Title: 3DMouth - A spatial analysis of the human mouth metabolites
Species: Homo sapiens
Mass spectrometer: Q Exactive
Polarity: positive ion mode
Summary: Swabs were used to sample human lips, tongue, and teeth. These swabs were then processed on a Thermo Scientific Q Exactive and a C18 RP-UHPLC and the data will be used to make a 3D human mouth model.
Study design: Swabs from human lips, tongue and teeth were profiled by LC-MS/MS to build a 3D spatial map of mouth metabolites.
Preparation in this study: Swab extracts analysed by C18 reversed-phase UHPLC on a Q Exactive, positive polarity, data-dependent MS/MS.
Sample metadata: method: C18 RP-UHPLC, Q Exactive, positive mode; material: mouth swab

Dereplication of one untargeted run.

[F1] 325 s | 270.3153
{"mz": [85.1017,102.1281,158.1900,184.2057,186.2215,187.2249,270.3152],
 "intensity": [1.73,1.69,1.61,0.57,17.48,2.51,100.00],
 "ion": ["C6H13+","C6H16N+","C10H24N+","","C12H28N+ (loss of C6H12)","","precursor"]}
Call: The ion is C18H40N+. Confidence 1.00.

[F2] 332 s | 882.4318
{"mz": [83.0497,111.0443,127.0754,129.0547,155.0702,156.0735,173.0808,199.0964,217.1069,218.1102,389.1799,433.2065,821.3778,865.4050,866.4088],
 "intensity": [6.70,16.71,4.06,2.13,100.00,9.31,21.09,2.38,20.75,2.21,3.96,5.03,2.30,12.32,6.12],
 "ion": ["C5H7O+","C6H7O2+","C7H11O2+","","","","","","C10H17O5+","","","C20H33O10+","","C40H65O20+ (loss of NH3)",""]}
Call: C40H68NO20+; most likely C40H64O20 as [M+NH4]+. No structure assigned. Confidence 0.92.

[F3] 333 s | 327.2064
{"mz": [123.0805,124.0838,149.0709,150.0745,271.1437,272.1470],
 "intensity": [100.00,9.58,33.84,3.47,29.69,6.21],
 "ion": ["C8H11O+","","C8H9N2O+","","C16H19N2O2+ (loss of C4H8)",""]}
Call: C20H27N2O2+; most likely C20H26N2O2 as [M+H]+. No structure assigned. Likely class: Benzene and substituted derivatives. Confidence 0.97.

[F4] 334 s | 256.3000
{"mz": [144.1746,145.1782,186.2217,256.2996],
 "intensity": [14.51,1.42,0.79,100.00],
 "ion": ["C9H22N+","","C12H28N+ (loss of C5H10)","precursor"]}
Call: The ion is C17H38N+. Likely class: Organonitrogen compounds. Confidence 1.00.

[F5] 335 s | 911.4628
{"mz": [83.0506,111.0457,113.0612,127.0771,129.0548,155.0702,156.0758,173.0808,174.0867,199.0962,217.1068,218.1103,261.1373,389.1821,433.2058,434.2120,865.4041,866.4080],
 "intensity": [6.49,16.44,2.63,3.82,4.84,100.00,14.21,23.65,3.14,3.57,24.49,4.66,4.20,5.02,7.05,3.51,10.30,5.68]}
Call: Unassigned.

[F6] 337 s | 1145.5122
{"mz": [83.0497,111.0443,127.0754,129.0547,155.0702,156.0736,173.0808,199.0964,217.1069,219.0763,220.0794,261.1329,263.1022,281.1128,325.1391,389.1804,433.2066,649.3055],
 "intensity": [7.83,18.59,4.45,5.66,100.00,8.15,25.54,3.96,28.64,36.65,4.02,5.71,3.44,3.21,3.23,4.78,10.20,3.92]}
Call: No confident match or formula.

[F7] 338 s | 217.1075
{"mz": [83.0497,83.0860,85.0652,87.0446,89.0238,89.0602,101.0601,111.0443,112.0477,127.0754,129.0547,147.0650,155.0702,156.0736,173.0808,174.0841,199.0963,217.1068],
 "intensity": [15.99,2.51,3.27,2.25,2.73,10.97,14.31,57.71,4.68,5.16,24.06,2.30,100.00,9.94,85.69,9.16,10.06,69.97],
 "ion": ["C5H7O+","","","","","C4H9O2+","C5H9O2+","C6H7O2+","","C7H11O2+ (loss of C3H6O3)","C6H9O3+ (loss of C4H8O2)","","","","","","C10H15O4+ (loss of H2O)","precursor"]}
Call: The ion is C10H17O5+. May be an in-source fragment. Confidence 0.99.

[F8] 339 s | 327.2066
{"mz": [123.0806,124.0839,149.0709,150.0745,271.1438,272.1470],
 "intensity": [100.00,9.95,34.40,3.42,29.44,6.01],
 "ion": ["C8H11O+","","C8H9N2O+","","C16H19N2O2+ (loss of C4H8)",""]}
Call: C20H27N2O2+; most likely C20H26N2O2 as [M+H]+. No structure assigned. Confidence 0.97.

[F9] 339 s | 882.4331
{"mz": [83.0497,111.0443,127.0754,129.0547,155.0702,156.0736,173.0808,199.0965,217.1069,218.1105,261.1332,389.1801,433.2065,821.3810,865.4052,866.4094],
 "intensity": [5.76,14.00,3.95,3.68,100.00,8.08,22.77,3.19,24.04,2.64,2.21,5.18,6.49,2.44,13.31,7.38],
 "ion": ["C5H7O+","C6H7O2+","","","","","","","C10H17O5+","","","C18H29O9+","C20H33O10+","","C40H65O20+ (loss of NH3)","C39H64NO20+ (loss of CH4)"]}
Call: C40H68NO20+; most likely C40H64O20 as [M+NH4]+. No structure assigned. Confidence 0.92.

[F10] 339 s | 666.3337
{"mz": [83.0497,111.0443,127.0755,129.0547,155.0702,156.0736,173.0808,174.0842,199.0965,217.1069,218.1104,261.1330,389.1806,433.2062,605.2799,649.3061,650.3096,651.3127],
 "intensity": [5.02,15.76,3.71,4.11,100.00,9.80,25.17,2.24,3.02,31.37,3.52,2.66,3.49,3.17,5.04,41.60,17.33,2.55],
 "ion": ["C5H7O+","C6H7O2+","","C6H9O3+","","","","","","C10H17O5+","","","","","C28H45O14+ (loss of C2H7NO)","C30H49O15+ (loss of NH3)","",""]}
Call: C30H52NO15+; most likely C30H48O15 as [M+NH4]+. No structure assigned. Confidence 0.96.
Structure candidates for C30H48O15 [M+NH4]+, most likely first: O=C1CCCCC(=O)OCCOCCOC(=O)CCCCC(=O)OCCOCCOC(=O)CCCCC(=O)OCCOCCO1 (in silico) 0.21 | something else 0.79

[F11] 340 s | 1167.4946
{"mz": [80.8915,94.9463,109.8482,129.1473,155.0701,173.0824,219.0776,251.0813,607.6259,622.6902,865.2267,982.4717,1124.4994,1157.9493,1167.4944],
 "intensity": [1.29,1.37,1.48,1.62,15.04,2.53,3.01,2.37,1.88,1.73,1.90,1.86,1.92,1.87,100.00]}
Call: No annotation.

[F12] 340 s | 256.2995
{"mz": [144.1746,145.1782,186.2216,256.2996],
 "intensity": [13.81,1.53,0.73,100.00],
 "ion": ["C9H22N+","","C12H28N+ (loss of C5H10)","precursor"]}
Call: The ion is C17H38N+. Likely class: Organonitrogen compounds. Confidence 1.00.

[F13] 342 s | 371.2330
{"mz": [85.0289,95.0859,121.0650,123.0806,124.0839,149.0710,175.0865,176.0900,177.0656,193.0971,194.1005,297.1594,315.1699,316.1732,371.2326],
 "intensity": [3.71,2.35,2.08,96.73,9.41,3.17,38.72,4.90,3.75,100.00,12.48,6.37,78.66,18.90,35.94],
 "ion": ["","","","C8H11O+","","","C10H11N2O+","","","C10H13N2O2+","","C18H21N2O2+ (loss of C4H10O)","C18H23N2O3+ (loss of C4H8)","","precursor"]}
Call: C22H31N2O3+; most likely C22H30N2O3 as [M+H]+. No structure assigned. Confidence 0.90.

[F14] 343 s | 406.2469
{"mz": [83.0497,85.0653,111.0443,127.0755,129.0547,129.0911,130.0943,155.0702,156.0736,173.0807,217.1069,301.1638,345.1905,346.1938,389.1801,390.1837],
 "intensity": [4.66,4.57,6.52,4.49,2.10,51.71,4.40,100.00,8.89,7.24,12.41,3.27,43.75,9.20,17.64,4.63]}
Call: No confident match or formula.

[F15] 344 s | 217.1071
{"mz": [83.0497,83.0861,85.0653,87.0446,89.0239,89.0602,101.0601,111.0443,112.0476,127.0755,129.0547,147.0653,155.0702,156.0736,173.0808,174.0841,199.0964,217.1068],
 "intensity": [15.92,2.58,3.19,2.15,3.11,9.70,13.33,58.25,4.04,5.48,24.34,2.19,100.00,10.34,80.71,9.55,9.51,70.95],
 "ion": ["C5H7O+","","","","","C4H9O2+","C5H9O2+","C6H7O2+","","C7H11O2+ (loss of C3H6O3)","C6H9O3+ (loss of C4H8O2)","","","","","","C10H15O4+ (loss of H2O)","precursor"]}
Call: The ion is C10H17O5+. May be an in-source fragment. Confidence 0.99.

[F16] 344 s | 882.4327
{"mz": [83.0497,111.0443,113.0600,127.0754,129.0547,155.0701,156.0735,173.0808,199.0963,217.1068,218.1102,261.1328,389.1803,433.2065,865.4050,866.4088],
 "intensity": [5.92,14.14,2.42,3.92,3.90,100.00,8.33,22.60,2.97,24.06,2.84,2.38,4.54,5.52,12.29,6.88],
 "ion": ["C5H7O+","C6H7O2+","","","","","","","","C10H17O5+","","","C18H29O9+","C20H33O10+","C40H65O20+ (loss of NH3)","C39H64NO20+ (loss of CH4)"]}
Call: C40H68NO20+; most likely C40H64O20 as [M+NH4]+. No structure assigned. Confidence 0.92.

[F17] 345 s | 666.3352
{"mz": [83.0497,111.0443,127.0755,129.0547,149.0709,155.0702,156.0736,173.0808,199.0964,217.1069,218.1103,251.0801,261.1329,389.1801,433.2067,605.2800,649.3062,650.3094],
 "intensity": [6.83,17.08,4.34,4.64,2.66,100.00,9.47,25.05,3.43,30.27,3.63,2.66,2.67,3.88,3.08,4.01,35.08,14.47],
 "ion": ["C5H7O+","C6H7O2+","C7H11O2+","C6H9O3+","","","","","","C10H17O5+","","","","","","C28H45O14+ (loss of C2H7NO)","C30H49O15+ (loss of NH3)",""]}
Call: C30H52NO15+; most likely C30H48O15 as [M+NH4]+. No structure assigned. Likely class: Carboxylic acids and derivatives. Confidence 0.96.
Structure candidates for C30H48O15 [M+NH4]+, most likely first: O=C1CCCCC(=O)OCCOCCOC(=O)CCCCC(=O)OCCOCCOC(=O)CCCCC(=O)OCCOCCO1 (in silico) 0.21 | something else 0.79

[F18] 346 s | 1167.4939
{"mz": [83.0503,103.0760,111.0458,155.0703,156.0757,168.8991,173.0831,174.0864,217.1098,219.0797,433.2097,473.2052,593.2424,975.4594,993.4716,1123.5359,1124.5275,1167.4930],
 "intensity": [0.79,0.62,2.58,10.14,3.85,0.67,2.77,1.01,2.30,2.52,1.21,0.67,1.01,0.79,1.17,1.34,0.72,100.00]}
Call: Not annotated.

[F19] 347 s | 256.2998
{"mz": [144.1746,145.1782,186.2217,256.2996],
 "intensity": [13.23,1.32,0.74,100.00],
 "ion": ["C9H22N+","","C12H28N+ (loss of C5H10)","precursor"]}
Call: The ion is C17H38N+. Likely class: Organonitrogen compounds. Confidence 1.00.

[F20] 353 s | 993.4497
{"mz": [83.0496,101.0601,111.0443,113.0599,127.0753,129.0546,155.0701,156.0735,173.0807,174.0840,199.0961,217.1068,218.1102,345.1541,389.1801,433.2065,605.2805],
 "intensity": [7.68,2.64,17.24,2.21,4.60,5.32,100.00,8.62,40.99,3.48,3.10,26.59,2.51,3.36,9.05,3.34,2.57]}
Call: Not annotated.

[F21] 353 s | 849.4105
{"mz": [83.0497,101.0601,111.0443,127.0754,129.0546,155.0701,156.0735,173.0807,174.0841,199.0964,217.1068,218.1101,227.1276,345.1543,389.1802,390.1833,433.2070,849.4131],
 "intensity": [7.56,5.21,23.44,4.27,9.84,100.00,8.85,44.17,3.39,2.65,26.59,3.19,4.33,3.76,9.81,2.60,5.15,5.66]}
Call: No annotation.

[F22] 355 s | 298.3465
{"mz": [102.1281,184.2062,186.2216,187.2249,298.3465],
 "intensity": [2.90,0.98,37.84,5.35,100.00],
 "ion": ["C6H16N+","","C12H28N+","","precursor"]}
Call: The ion is C20H44N+. Likely class: Organonitrogen compounds. Confidence 0.97.

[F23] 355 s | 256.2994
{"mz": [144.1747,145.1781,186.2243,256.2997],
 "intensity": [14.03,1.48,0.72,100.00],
 "ion": ["C9H22N+","","","precursor"]}
Call: The ion is C17H38N+. Confidence 1.00.

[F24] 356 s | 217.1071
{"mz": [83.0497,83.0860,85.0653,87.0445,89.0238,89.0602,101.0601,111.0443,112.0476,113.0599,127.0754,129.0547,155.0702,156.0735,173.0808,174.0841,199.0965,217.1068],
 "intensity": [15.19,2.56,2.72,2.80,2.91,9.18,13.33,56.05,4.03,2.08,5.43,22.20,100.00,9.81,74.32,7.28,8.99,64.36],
 "ion": ["C5H7O+","","","","","C4H9O2+","C5H9O2+","C6H7O2+","","","C7H11O2+ (loss of C3H6O3)","C6H9O3+ (loss of C4H8O2)","","","","","C10H15O4+ (loss of H2O)","precursor"]}
Call: The ion is C10H17O5+. Confidence 0.99.

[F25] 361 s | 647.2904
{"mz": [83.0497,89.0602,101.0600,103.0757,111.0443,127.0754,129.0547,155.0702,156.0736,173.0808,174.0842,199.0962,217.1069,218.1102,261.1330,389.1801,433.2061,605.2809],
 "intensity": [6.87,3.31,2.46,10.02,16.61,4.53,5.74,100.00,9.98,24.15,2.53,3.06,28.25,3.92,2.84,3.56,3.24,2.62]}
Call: Unknown.

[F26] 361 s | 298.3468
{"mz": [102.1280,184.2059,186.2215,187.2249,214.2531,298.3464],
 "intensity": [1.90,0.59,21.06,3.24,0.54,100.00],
 "ion": ["C6H16N+","","C12H28N+","","","precursor"]}
Call: The ion is C20H44N+. Likely class: Organonitrogen compounds. Confidence 0.97.

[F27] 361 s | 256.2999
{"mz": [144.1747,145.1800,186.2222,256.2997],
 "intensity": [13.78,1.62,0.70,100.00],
 "ion": ["C9H22N+","","C12H28N+ (loss of C5H10)","precursor"]}
Call: The ion is C17H38N+. Likely class: Organonitrogen compounds. Confidence 1.00.

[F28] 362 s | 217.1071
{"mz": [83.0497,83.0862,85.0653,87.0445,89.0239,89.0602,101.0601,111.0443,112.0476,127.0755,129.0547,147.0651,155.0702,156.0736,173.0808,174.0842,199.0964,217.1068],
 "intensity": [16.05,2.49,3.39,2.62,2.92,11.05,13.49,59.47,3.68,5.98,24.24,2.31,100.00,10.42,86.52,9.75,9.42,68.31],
 "ion": ["C5H7O+","","","","","C4H9O2+","C5H9O2+","C6H7O2+","","C7H11O2+ (loss of C3H6O3)","C6H9O3+ (loss of C4H8O2)","","","","","","C10H15O4+ (loss of H2O)","precursor"]}
Call: The ion is C10H17O5+. Confidence 0.99.

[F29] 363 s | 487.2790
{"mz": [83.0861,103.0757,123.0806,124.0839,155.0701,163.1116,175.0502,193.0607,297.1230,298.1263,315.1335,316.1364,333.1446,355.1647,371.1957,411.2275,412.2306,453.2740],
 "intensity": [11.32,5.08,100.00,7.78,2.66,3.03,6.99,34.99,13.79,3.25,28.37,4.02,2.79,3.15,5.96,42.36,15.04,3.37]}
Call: Unassigned.
